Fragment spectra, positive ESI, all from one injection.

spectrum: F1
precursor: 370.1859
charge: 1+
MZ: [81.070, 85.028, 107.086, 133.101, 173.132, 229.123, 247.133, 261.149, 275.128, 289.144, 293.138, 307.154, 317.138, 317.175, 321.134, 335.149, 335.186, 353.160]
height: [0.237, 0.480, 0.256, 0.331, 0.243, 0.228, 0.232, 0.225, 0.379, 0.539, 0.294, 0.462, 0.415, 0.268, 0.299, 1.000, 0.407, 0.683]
annotation: ["C6H9+", "C4H5O2+", "C8H11+", "C10H13+", "C13H17+", "C15H17O2+", "C15H19O3+", "C16H21O3+", "C16H19O4+ (loss of C2H9NO3)", "C17H21O4+ (loss of CH7NO3)", "C16H21O5+ (loss of C2H7NO2)", "C17H23O5+ (loss of CH5NO2)", "C18H21O5+ (loss of 2 H2O + NH3)", null, "C17H21O6+ (loss of CH7NO)", "C18H23O6+ (loss of H2O + NH3)", null, "C18H25O7+ (loss of NH3)"]
Call: C18H28NO7+; most likely C18H24O7 as [M+NH4]+. No structure assigned. (p = 0.95). Retention 6.5 min.

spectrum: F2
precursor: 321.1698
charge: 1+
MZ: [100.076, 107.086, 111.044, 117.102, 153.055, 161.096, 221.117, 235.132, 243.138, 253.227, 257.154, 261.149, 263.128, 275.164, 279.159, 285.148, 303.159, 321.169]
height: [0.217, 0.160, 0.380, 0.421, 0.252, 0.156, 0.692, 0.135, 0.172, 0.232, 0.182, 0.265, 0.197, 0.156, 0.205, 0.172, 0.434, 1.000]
annotation: [null, "C8H11+", "C6H7O2+", null, "C8H9O3+", "C11H13O+", "C13H17O3+", "C14H19O3+ (loss of C4H6O2)", "C16H19O2+ (loss of C2H6O3)", null, "C17H21O2+ (loss of CH2O2 + H2O)", "C16H21O3+ (loss of C2H4O2)", "C15H19O4+ (loss of C3H6O)", "C17H23O3+ (loss of CH2O2)", "C16H23O4+ (loss of C2H2O)", "C18H21O3+ (loss of 2 H2O)", "C18H23O4+ (loss of H2O)", "precursor"]
Call: Composition C18H25O5+; not identified further. (p = 0.99). Retention 6.5 min.

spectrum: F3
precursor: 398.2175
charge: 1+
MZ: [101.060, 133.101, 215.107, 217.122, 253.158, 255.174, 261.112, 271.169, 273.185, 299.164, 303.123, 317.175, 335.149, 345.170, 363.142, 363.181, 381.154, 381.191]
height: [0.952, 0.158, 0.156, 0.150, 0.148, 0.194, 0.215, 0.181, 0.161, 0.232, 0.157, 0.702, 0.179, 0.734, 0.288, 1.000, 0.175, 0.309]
annotation: ["C5H9O2+", "C10H13+", "C14H15O2+", "C14H17O2+", "C18H21O+", "C18H23O+", null, "C18H23O2+", "C18H25O2+", "C19H23O3+ (loss of CH9NO4)", "C17H19O5+ (loss of C3H13NO2)", "C19H25O4+ (loss of CH7NO3)", "C18H23O6+ (loss of C2H9NO)", "C20H25O5+ (loss of 2 H2O + NH3)", null, "C20H27O6+ (loss of H2O + NH3)", null, "C20H29O7+ (loss of NH3)"]
Call: C20H32NO7+; most likely C20H28O7 as [M+NH4]+. No structure assigned. (p = 0.97). Retention 6.6 min.

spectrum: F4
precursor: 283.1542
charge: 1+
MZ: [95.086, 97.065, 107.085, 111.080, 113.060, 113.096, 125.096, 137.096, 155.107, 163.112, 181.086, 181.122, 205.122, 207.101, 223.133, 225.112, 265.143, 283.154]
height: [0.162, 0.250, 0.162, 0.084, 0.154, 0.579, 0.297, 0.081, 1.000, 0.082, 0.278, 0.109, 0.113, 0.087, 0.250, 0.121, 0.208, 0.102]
annotation: ["C7H11+", "C6H9O+", "C8H11+", "C7H11O+", "C6H9O2+", "C7H13O+", "C8H13O+", "C9H13O+", "C9H15O2+", "C11H15O+", "C10H13O3+", "C11H17O2+", "C13H17O2+ (loss of C2H6O3)", "C12H15O3+ (loss of C3H8O2)", "C13H19O3+ (loss of C2H4O2)", "C12H17O4+ (loss of C3H6O)", "C15H21O4+ (loss of H2O)", "precursor"]
Call: Composition C15H23O5+; not identified further. (p = 1.00). Retention 6.6 min.

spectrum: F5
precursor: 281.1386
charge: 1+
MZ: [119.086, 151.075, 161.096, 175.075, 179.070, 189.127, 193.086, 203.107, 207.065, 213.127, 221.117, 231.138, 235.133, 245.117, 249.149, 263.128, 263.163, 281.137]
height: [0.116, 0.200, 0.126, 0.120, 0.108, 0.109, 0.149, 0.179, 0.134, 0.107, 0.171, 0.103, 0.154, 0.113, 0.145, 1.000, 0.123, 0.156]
annotation: ["C9H11+", "C9H11O2+", "C11H13O+", "C11H11O2+", "C10H11O3+", "C13H17O+ (loss of C2H4O4)", "C11H13O3+ (loss of C4H8O2)", "C13H15O2+ (loss of C2H6O3)", "C11H11O4+ (loss of C4H10O)", null, "C13H17O3+ (loss of C2H4O2)", null, "C14H19O3+ (loss of CH2O2)", "C15H17O3+ (loss of 2 H2O)", null, "C15H19O4+ (loss of H2O)", null, "precursor"]
Call: Composition C15H21O5+; not identified further. (p = 1.00). Retention 6.7 min.

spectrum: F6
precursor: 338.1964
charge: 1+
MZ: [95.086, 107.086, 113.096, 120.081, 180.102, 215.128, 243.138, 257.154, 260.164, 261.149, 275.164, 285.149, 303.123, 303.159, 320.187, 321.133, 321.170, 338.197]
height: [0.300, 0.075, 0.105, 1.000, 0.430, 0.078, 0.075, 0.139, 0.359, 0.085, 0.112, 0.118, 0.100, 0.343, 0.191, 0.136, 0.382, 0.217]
annotation: ["C7H11+", "C8H11+", "C7H13O+", "C8H10N+", "C10H14NO2+", "C11H19O4+", "C16H19O2+ (loss of C2H9NO3)", "C17H21O2+ (loss of CH7NO3)", "C16H22NO2+ (loss of C2H6O3)", "C16H21O3+ (loss of C2H7NO2)", "C17H23O3+ (loss of CH5NO2)", "C18H21O3+ (loss of 2 H2O + NH3)", null, "C18H23O4+ (loss of H2O + NH3)", null, null, "C18H25O5+ (loss of NH3)", "precursor"]
Call: Composition C18H28NO5+; not identified further. (p = 0.97). Retention 6.7 min.

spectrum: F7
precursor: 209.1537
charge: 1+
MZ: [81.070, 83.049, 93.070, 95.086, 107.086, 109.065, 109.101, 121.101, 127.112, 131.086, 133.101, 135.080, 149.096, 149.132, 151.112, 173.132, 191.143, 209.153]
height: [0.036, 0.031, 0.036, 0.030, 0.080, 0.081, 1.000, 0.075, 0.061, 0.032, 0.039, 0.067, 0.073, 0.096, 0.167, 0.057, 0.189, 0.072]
annotation: [null, null, null, null, "C8H11+", "C7H9O+", "C8H13+", "C9H13+ (loss of C4H8O2)", "C8H15O+ (loss of C5H6O)", null, null, "C9H11O+ (loss of C4H10O)", "C10H13O+ (loss of C3H8O)", "C11H17+ (loss of C2H4O2)", "C10H15O+ (loss of C3H6O)", "C13H17+ (loss of 2 H2O)", "C13H19O+ (loss of H2O)", "precursor"]
Call: Composition C13H21O2+; not identified further. (p = 1.00). Retention 6.7 min.

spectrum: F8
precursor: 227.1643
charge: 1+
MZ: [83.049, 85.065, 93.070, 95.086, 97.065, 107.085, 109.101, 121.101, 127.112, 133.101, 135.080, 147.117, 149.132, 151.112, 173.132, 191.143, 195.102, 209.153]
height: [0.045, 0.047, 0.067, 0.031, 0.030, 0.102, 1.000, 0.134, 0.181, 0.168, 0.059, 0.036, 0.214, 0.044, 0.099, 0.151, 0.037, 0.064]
annotation: ["C5H7O+", "C5H9O+", "C7H9+", null, null, "C8H11+", "C8H13+", "C9H13+", "C8H15O+", "C10H13+ (loss of C3H10O3)", null, null, "C11H17+ (loss of C2H6O3)", "C10H15O+ (loss of C3H8O2)", "C13H17+ (loss of 3 H2O)", "C13H19O+ (loss of 2 H2O)", null, "C13H21O2+ (loss of H2O)"]
Call: C13H23O3+; most likely C13H22O3 as [M+H]+. No structure assigned. (p = 0.92). Retention 6.7 min.

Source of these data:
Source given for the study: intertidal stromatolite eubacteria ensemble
Instrument: Q Exactive
Study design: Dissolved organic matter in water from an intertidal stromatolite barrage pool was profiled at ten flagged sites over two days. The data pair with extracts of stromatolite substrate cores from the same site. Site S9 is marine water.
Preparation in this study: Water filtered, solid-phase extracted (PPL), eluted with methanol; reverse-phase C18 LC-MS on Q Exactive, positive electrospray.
Material: pool water (dissolved organic matter)
Method: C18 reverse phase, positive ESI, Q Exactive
Setting: marine water
Site: S9
Dataset: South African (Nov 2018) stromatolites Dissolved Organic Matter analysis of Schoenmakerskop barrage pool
